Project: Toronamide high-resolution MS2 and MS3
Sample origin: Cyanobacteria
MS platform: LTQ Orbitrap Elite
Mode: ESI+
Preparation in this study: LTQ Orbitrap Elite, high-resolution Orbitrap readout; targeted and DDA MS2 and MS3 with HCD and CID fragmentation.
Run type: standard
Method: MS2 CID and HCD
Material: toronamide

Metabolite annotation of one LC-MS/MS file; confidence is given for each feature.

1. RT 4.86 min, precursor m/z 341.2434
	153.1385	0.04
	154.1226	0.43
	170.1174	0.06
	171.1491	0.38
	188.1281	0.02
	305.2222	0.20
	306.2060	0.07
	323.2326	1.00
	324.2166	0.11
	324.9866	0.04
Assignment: C18H33N2O4+; most likely C18H32N2O4 as [M+H]+. No structure assigned. (p = 0.93).
Annotated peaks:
- 153.1385: C9H17N2+
- 154.1226: C9H16NO+
- 170.1174: C9H16NO2+
- 171.1491: C9H19N2O+
- 305.2222: C18H29N2O2+ loss of 2 H2O
- 306.2060: C18H28NO3+ loss of H2O + NH3
- 323.2326: C18H31N2O3+ loss of H2O
- 324.2166: C18H30NO4+ loss of NH3

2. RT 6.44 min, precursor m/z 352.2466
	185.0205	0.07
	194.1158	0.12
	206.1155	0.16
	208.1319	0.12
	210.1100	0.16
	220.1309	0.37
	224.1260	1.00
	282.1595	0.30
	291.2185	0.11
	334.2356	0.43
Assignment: Composition C18H35NNaO4+; not identified further. Another ion of the same compound would help confirm this. (p = 0.96).
Annotated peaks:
- 194.1158: C9H17NNaO2+
- 206.1155: C10H17NNaO2+
- 210.1100: C9H17NNaO3+
- 220.1309: C11H19NNaO2+
- 224.1260: C10H19NNaO3+
- 334.2356: C18H33NNaO3+ loss of H2O

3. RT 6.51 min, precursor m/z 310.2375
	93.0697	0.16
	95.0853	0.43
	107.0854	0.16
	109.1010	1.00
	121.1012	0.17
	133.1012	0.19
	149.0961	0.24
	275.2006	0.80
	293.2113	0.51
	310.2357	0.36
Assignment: Composition C18H32NO3+; not identified further. Another ion of the same compound would help confirm this. (p = 0.98).
Annotated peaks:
- 93.0697: C7H9+
- 95.0853: C7H11+
- 107.0854: C8H11+
- 109.1010: C8H13+
- 121.1012: C9H13+
- 133.1012: C10H13+
- 149.0961: C10H13O+
- 275.2006: C18H27O2+ loss of H2O + NH3
- 293.2113: C18H29O3+ loss of NH3
- 310.2357: precursor
